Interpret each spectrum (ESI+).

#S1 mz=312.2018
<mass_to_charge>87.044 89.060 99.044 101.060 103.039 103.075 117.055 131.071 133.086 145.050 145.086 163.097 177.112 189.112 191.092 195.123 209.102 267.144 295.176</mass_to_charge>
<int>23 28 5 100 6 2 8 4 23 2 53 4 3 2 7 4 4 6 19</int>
Ion C13H30NO7+, likely [M+NH4]+ of C13H26O7; structure open. RT = 3.3 min.
Structure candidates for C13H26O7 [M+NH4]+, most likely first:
- CCOC(=O)CCOCCOCCOCCOCCO 0.41
- 1,4,7,10,13,16-hexaoxacyclooctadec-2-ylmethanol, OCC1COCCOCCOCCOCCOCCO1 0.05
- O=CCCOCCOCCOCCOCCOCCO (in silico) 0.03
- other 0.51
Peak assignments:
- 87.044: C4H7O2+
- 89.060: C4H9O2+
- 99.044: C5H7O2+
- 101.060: C5H9O2+
- 103.039: C4H7O3+
- 117.055: C5H9O3+
- 131.071: C6H11O3+
- 145.086: C7H13O3+
- 209.102: C8H17O6+
- 267.144: C11H23O7+ (loss of C2H7N)
- 295.176: C13H27O7+ (loss of NH3)

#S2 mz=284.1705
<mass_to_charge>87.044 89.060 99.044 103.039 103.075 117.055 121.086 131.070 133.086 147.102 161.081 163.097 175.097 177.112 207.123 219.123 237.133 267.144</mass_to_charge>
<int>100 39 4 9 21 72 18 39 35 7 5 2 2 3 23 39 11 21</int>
Ion C11H26NO7+, likely [M+NH4]+ of C11H22O7; structure open. RT = 3.3 min.
Peak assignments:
- 87.044: C4H7O2+
- 89.060: C4H9O2+
- 103.039: C4H7O3+
- 103.075: C5H11O2+
- 117.055: C5H9O3+
- 121.086: C5H13O3+
- 131.070: C6H11O3+
- 147.102: C7H15O3+
- 207.123: C9H19O5+ (loss of C2H7NO2)
- 219.123: C10H19O5+ (loss of CH7NO2)
- 237.133: C10H21O6+ (loss of CH5NO)
- 267.144: C11H23O7+ (loss of NH3)

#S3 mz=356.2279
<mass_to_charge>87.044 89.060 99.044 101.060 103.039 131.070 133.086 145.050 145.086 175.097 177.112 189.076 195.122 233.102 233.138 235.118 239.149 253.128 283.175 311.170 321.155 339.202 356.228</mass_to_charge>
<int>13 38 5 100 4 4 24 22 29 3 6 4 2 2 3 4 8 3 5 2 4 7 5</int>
Ion C15H34NO8+, likely [M+NH4]+ of C15H30O8; structure open. RT = 3.6 min.
Structure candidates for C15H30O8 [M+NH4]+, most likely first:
- OCCOCCOCCOCCOCCOCCOCC1CO1 0.12
- O=CCCOCCOCCOCCOCCOCCOCCO (in silico) 0.06
- CC(=O)COCCOCCOCCOCCOCCOCCO (in silico) 0.04
- other 0.78
Peak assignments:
- 87.044: C4H7O2+
- 89.060: C4H9O2+
- 99.044: C5H7O2+
- 101.060: C5H9O2+
- 103.039: C4H7O3+
- 145.050: C6H9O4+
- 145.086: C7H13O3+
- 177.112: C8H17O4+
- 239.149: C10H23O6+
- 283.175: C12H27O7+ (loss of C3H7NO)
- 339.202: C15H31O8+ (loss of NH3)
- 356.228: C15H34NO8+ (precursor)

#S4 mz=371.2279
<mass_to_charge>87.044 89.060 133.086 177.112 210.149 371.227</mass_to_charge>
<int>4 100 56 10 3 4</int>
The ion is C16H35O9+. RT = 3.3 min.
Peak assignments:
- 87.044: C4H7O2+
- 89.060: C4H9O2+
- 177.112: C8H17O4+
- 371.227: C16H35O9+ (precursor)

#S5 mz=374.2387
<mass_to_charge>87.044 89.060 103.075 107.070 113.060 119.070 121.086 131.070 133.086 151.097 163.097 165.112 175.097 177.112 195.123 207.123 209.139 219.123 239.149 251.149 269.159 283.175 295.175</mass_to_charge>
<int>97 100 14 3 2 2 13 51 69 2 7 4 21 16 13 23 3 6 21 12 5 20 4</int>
Ion C15H36NO9+, likely [M+NH4]+ of C15H32O9; structure open. RT = 3.3 min.
Structure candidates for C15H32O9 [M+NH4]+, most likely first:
- OCCOCCOCCOCCOCCOCCOCC(O)CO 0.16
- other 0.84
Peak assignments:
- 87.044: C4H7O2+
- 89.060: C4H9O2+
- 103.075: C5H11O2+
- 121.086: C5H13O3+
- 131.070: C6H11O3+
- 163.097: C7H15O4+
- 175.097: C8H15O4+
- 177.112: C8H17O4+
- 195.123: C8H19O5+
- 239.149: C10H23O6+
- 269.159: C11H25O7+
- 283.175: C12H27O7+ (loss of C3H9NO2)
- 295.175: C13H27O7+ (loss of C2H9NO2)

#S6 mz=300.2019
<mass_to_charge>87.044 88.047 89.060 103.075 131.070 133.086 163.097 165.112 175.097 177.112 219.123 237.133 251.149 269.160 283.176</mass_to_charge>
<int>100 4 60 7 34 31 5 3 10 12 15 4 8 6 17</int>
Ion C12H30NO7+, likely [M+NH4]+ of C12H26O7; structure open. RT = 3.5 min.
Structure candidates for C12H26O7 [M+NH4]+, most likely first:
- COC(COCCOCCOCCOCCO)OC 0.27
- other 0.73
Peak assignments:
- 87.044: C4H7O2+
- 89.060: C4H9O2+
- 103.075: C5H11O2+
- 131.070: C6H11O3+
- 163.097: C7H15O4+
- 219.123: C10H19O5+ (loss of C2H11NO2)
- 251.149: C11H23O6+ (loss of CH7NO)
- 269.160: C11H25O7+ (loss of CH5N)
- 283.176: C12H27O7+ (loss of NH3)

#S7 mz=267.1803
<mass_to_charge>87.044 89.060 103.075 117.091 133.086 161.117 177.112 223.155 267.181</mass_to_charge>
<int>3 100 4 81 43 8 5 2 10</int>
The ion is C12H27O6+. RT = 3.7 min.
Peak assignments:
- 89.060: C4H9O2+
- 117.091: C6H13O2+
- 161.117: C8H17O3+
- 177.112: C8H17O4+ (loss of C4H10O2)
- 267.181: C12H27O6+ (precursor)

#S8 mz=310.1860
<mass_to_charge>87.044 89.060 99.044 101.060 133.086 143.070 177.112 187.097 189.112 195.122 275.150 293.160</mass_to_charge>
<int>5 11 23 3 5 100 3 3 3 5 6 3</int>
Ion C13H28NO7+, likely [M+NH4]+ of C13H24O7; structure open. RT = 3.7 min.
Peak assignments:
- 87.044: C4H7O2+
- 89.060: C4H9O2+
- 99.044: C5H7O2+
- 143.070: C7H11O3+
- 195.122: C8H19O5+
- 275.150: C13H23O6+ (loss of H2O + NH3)

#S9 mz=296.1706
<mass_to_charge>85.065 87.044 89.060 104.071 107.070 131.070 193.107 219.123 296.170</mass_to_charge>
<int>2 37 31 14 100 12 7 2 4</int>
The ion is C12H26NO7+. RT = 3.8 min.
Peak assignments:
- 87.044: C4H7O2+
- 89.060: C4H9O2+
- 107.070: C4H11O3+
- 131.070: C6H11O3+
- 193.107: C8H17O5+
- 296.170: C12H26NO7+ (precursor)

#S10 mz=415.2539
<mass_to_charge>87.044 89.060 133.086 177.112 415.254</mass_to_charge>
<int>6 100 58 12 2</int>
[M+H]+ of C18H38O10. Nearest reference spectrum Nonaethylene glycol, OCCOCCOCCOCCOCCOCCOCCOCCOCCO; the fit is partial, so an isomer is as likely. RT = 3.5 min.
Peak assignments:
- 87.044: C4H7O2+
- 89.060: C4H9O2+
- 177.112: C8H17O4+
- 415.254: C18H39O10+ (precursor)

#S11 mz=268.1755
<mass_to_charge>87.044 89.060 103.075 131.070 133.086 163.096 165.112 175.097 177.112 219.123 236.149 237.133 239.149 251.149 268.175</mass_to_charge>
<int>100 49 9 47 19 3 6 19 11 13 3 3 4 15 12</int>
Ion C11H26NO6+, likely [M+NH4]+ of C11H22O6; structure open. RT = 3.3 min.
Structure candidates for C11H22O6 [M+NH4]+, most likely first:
- methyl 3-[2-[2-(2-methoxyethoxy)ethoxy]ethoxy]propanoate, COCCOCCOCCOCCC(=O)OC 0.12
- other 0.88
Peak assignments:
- 87.044: C4H7O2+
- 89.060: C4H9O2+
- 103.075: C5H11O2+
- 131.070: C6H11O3+
- 165.112: C7H17O4+
- 175.097: C8H15O4+ (loss of C3H11NO2)
- 177.112: C8H17O4+ (loss of C3H9NO2)
- 219.123: C10H19O5+ (loss of CH7NO)
- 239.149: C10H23O6+ (loss of CH3N)
- 251.149: C11H23O6+ (loss of NH3)
- 268.175: C11H26NO6+ (precursor)

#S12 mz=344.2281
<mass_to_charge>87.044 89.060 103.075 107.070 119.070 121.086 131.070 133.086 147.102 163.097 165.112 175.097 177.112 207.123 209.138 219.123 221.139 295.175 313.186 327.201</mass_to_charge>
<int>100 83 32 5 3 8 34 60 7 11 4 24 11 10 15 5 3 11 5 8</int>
Ion C14H34NO8+, likely [M+NH4]+ of C14H30O8; structure open. RT = 3.8 min.
Structure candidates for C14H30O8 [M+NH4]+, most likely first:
- heptaethylene glycol, OCCOCCOCCOCCOCCOCCOCCO 0.18
- COC(COCCOCCOCCOCCOCCO)OC (in silico) 0.10
- other 0.72
Peak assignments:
- 87.044: C4H7O2+
- 89.060: C4H9O2+
- 103.075: C5H11O2+
- 107.070: C4H11O3+
- 121.086: C5H13O3+
- 131.070: C6H11O3+
- 147.102: C7H15O3+
- 163.097: C7H15O4+
- 175.097: C8H15O4+
- 177.112: C8H17O4+
- 209.138: C9H21O5+
- 295.175: C13H27O7+ (loss of CH7NO)
- 313.186: C13H29O8+ (loss of CH5N)
- 327.201: C14H31O8+ (loss of NH3)

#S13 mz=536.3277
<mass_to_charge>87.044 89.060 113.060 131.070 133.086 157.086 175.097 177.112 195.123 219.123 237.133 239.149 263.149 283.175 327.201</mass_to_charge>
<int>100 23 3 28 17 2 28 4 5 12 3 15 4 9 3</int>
Level 4: C23H49ClF2N3O6+. RT = 3.8 min.
Peak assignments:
- 87.044: C4H7O2+
- 131.070: C6H11O3+
- 175.097: C8H15O4+
- 195.123: C8H19O5+
- 219.123: C10H19O5+
- 239.149: C10H23O6+
- 283.175: C13H26ClF2N2+

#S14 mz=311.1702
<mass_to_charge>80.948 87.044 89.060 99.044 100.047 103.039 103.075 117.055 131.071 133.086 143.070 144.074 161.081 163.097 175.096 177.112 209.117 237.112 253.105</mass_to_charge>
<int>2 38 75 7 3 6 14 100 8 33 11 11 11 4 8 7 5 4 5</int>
The ion is C13H27O8+. RT = 3.6 min.
Peak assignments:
- 87.044: C4H7O2+
- 89.060: C4H9O2+
- 99.044: C5H7O2+
- 103.039: C4H7O3+
- 103.075: C5H11O2+
- 117.055: C5H9O3+
- 131.071: C6H11O3+
- 143.070: C7H11O3+
- 161.081: C7H13O4+
- 175.096: C8H15O4+
- 177.112: C8H17O4+
- 209.117: C12H17O3+

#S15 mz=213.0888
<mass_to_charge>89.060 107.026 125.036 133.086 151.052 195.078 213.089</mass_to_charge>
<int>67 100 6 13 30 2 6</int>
Ion C8H18ClO4+, likely [M+H]+ of C8H17ClO4; structure open. RT = 3.5 min.
Structure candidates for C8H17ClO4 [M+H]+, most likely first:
- 2-[2-[2-(2-chloroethoxy)ethoxy]ethoxy]ethanol, OCCOCCOCCOCCCl 0.53
- other 0.47
Peak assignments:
- 89.060: C4H9O2+
- 107.026: C4H8ClO+
- 125.036: C4H10ClO2+ (loss of C4H8O2)
- 151.052: C6H12ClO2+ (loss of C2H6O2)
- 213.089: C8H18ClO4+ (precursor)

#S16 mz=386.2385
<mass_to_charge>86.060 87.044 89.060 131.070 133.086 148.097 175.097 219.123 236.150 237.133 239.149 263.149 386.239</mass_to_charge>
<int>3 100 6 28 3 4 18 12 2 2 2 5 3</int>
Ion C16H36NO9+, likely [M+NH4]+ of C16H32O9; structure open. RT = 3.6 min.
Structure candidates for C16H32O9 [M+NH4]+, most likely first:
- CC(=O)OCCOCCOCCOCCOCCOCCOCCO (in silico) 0.07
- COC(=O)CCOCCOCCOCCOCCOCCOCCO 0.03
- other 0.90
Peak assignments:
- 87.044: C4H7O2+
- 89.060: C4H9O2+
- 131.070: C6H11O3+
- 175.097: C8H15O4+
- 386.239: C16H36NO9+ (precursor)

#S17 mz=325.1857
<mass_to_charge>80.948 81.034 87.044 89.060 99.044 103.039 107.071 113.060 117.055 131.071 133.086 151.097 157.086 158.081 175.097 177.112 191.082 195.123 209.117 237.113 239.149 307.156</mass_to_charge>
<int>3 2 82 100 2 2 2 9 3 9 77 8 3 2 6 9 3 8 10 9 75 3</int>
Ion C14H29O8+, likely [M+H]+ of C14H28O8; structure open. RT = 3.6 min.
Structure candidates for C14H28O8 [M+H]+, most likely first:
- COC(=O)CCOCCOCCOCCOCCOCCO 0.42
- formylmethyl hexaethylene glycol, O=CCOCCOCCOCCOCCOCCOCCO 0.14
- O=C(O)CCCOCCOCCOCCOCCOCCO (in silico) 0.04
- other 0.40
Peak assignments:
- 87.044: C4H7O2+
- 89.060: C4H9O2+
- 113.060: C6H9O2+
- 131.071: C6H11O3+
- 151.097: C6H15O4+
- 175.097: C8H15O4+
- 177.112: C8H17O4+
- 195.123: C8H19O5+
- 209.117: C12H17O3+
- 237.113: C13H17O4+ (loss of CH12O4)
- 239.149: C10H23O6+ (loss of C4H6O2)

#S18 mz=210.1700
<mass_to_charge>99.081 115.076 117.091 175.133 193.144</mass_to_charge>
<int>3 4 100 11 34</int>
Ion C9H24NO4+, likely [M+NH4]+ of C9H20O4; structure open. RT = 3.3 min.
Structure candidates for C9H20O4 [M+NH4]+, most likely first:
- 1-[2-(2-hydroxypropoxy)propoxy]propan-2-ol, CC(O)COCC(C)OCC(C)O 0.12
- 3-[3-(3-hydroxypropoxy)propoxy]propan-1-ol, OCCCOCCCOCCCO 0.08
- other 0.80
Peak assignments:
- 117.091: C6H13O2+ (loss of C3H11NO2)
- 175.133: C9H19O3+ (loss of H2O + NH3)
- 193.144: C9H21O4+ (loss of NH3)

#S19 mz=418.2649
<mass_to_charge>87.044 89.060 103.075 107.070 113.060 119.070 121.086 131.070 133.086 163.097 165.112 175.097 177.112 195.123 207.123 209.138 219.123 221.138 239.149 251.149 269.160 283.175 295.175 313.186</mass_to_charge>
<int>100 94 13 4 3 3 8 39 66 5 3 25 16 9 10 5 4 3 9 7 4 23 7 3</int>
Ion C17H40NO10+, likely [M+NH4]+ of C17H36O10; structure open. RT = 3.6 min.
Peak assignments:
- 87.044: C4H7O2+
- 89.060: C4H9O2+
- 103.075: C5H11O2+
- 121.086: C5H13O3+
- 131.070: C6H11O3+
- 163.097: C7H15O4+
- 175.097: C8H15O4+
- 177.112: C8H17O4+
- 195.123: C8H19O5+
- 207.123: C9H19O5+
- 209.138: C9H21O5+
- 219.123: C10H19O5+
- 239.149: C10H23O6+
- 283.175: C12H27O7+

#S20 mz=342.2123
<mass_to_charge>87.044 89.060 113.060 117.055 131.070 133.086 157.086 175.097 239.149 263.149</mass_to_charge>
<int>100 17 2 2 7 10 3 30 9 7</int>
Ion C14H32NO8+, likely [M+NH4]+ of C14H28O8; structure open. RT = 3.7 min.
Structure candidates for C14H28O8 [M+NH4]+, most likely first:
- formylmethyl hexaethylene glycol, O=CCOCCOCCOCCOCCOCCOCCO 0.20
- O=C(O)CCCOCCOCCOCCOCCOCCO (in silico) 0.04
- 1,4,7,10,13,16-hexaoxacycloicosane-18,19-diol, OC1COCCOCCOCCOCCOCCOCC1O 0.04
- other 0.72
Peak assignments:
- 87.044: C4H7O2+
- 89.060: C4H9O2+
- 131.070: C6H11O3+
- 175.097: C8H15O4+
- 239.149: C10H23O6+
- 263.149: C12H23O6+ (loss of C2H9NO2)

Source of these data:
Source given for the study: Ocean Environmental Samples
MS platform: Q Exactive
Sample: method: Q Exactive LC-MS
Dataset: 220420 PlumesBlooms EnvMetabOrbi
Repository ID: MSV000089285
